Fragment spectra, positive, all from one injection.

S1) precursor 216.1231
> 68.0496[28] <C4H6N+>
> 69.0702[11] <C5H9+>
> 78.9814[5]
> 84.0447[77] <C4H6NO+>
> 114.0553[69] <C5H8NO2+>
> 130.0504[13] <C5H8NO3+>
> 142.0501[78] <C6H8NO3+>
> 157.0261[9]
> 198.1129[100] <C10H16NO3+>
> 216.1228[91] <C10H18NO4+ (precursor)>
ID: C10H18NO4+; most likely C10H17NO4 as [M+H]+. No structure assigned. RT 5.6 min.
Ranked candidates for C10H17NO4 [M+H]+: CC(C)(O)CCN1C(=O)CCC1C(=O)O 0.24; 1-(5-hydroxypentyl)-5-oxopyrrolidine-2-carboxylic acid, O=C(O)C1CCC(=O)N1CCCCCO 0.06; none of these 0.70

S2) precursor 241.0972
> 80.0497[100] <C5H6N+>
> 107.0495[13] <C7H7O+>
> 134.0601[2]
> 162.0553[6] <C9H8NO2+>
> 181.0467[4]
> 199.9961[1]
> 205.1300[1]
> 220.8943[1]
> 231.9472[1]
> 241.0974[33] <C14H13N2O2+ (precursor)>
ID: Ion formula C14H13N2O2+; adduct and structure open. RT 4.7 min.

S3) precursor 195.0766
> 59.0370[8]
> 90.0466[7]
> 91.0543[1]
> 104.0247[1]
> 104.0622[1]
> 107.0497[1]
> 108.0526[2]
> 110.0716[3]
> 118.0417[6]
> 118.0655[10] <C8H8N+>
> 119.0732[40] <C8H9N+•>
> 123.0238[1]
> 130.0654[3]
> 131.0491[3]
> 131.0731[7]
> 132.0572[28]
> 135.0442[3]
> 136.0476[6]
> 138.0664[11]
> 148.0394[3]
> 148.0641[2]
> 151.0629[8]
> 161.0473[2]
> 163.0630[2]
> 165.0662[100] <C8H9N2O2+>
> 177.0662[3]
> 195.0764[33] <C9H11N2O3+ (precursor)>
ID: Ion formula C9H11N2O3+; adduct and structure open. RT 4.6 min.

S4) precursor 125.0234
> 50.0156[2]
> 51.0234[8] <C4H3+>
> 53.0391[5] <C4H5+>
> 60.9958[2]
> 69.0338[24] <C4H5O+>
> 79.0180[100] <C5H3O+>
> 81.0700[1]
> 84.0116[1]
> 97.0286[48] <C5H5O2+>
> 102.0221[8]
> 120.0328[5]
> 125.0236[56] <C6H5O3+ (precursor)>
ID: Ion formula C6H5O3+; adduct and structure open. RT 5.0 min.

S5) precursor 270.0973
> 74.0238[26] <C2H4NO2+>
> 93.0251[5]
> 105.0697[6] <C8H9+>
> 107.0493[28] <C7H7O+>
> 133.0652[19] <C9H9O+>
> 133.8487[5]
> 145.0650[23] <C10H9O+>
> 151.0753[10] <C9H11O2+>
> 160.0760[23] <C10H10NO+>
> 162.0914[6] <C10H12NO+>
> 170.0598[7] <C11H8NO+>
> 188.0707[20] <C11H10NO2+>
> 206.0816[43] <C11H12NO3+>
> 224.0927[46] <C11H14NO4+>
> 234.0765[53] <C12H12NO4+>
> 270.0973[100] <C12H16NO6+ (precursor)>
ID: C12H16NO6+; most likely C12H15NO6 as [M+H]+. No structure assigned. RT 4.7 min.
Ranked candidates for C12H15NO6 [M+H]+: NC(CC(O)(Cc1ccc(O)cc1)C(=O)O)C(=O)O 0.10; none of these 0.90

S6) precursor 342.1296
> 56.0500[3]
> 77.9978[3]
> 84.0446[62] <C4H6NO+>
> 85.0286[4]
> 103.9051[3]
> 105.9997[2]
> 106.0421[3]
> 118.0654[5] <C8H8N+>
> 119.0731[30] <C8H9N+•>
> 130.0500[4] <C5H8NO3+>
> 130.0654[4] <C9H8N+>
> 131.0734[5]
> 132.0571[26] <C9H8O+•>
> 148.0389[4]
> 148.0634[5]
> 160.0628[3]
> 165.0663[48] <C8H9N2O2+>
> 195.0768[42] <C9H11N2O3+>
> 213.0873[75] <C9H13N2O4+>
> 279.0981[6] <C13H15N2O5+>
> 324.1197[100] <C14H18N3O6+>
> 325.1038[24] <C14H17N2O7+>
> 342.1301[98] <C14H20N3O7+ (precursor)>
ID: C14H20N3O7+; most likely C14H19N3O7 as [M+H]+. No structure assigned. Class: Carboxylic acids and derivatives. RT 5.3 min.
Ranked candidates for C14H19N3O7 [M+H]+: NC(CCC(=O)NC(CO)C(O)c1ccc([N+](=O)[O-])cc1)C(=O)O (in silico) 0.24; none of these 0.76

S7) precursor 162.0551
> 84.9597[46]
> 106.0650[7] <C7H8N+>
> 107.0494[64] <C7H7O+>
> 134.0602[69] <C8H8NO+>
> 162.0549[100] <C9H8NO2+ (precursor)>
ID: C9H8NO2+; most likely C9H7NO2 as [M+H]+. No structure assigned. RT 5.0 min.

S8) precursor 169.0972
> 70.0654[84] <C4H8N+>
> 72.0447[14] <C3H6NO+>
> 86.9560[2]
> 86.9926[2]
> 96.0809[5] <C6H10N+>
> 98.0602[20] <C5H8NO+>
> 100.0242[2]
> 105.0036[1]
> 124.0755[2]
> 124.1125[2]
> 125.1075[7] <C7H13N2+>
> 128.0199[10]
> 141.1025[6] <C7H13N2O+>
> 146.1119[1]
> 152.0719[1]
> 169.0974[100] <C8H13N2O2+ (precursor)>
ID: Ion formula C8H13N2O2+; adduct and structure open. Class: Carboxylic acids and derivatives. RT 4.9 min.

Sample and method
Organism or sample type: Camellia sinensis
Instrument: Thermo Q-Exactive Focus
Sample: material: dark tea leaves
Data set: 20211130 LC-MS dataFiles ChineseDarkTeas Fungi
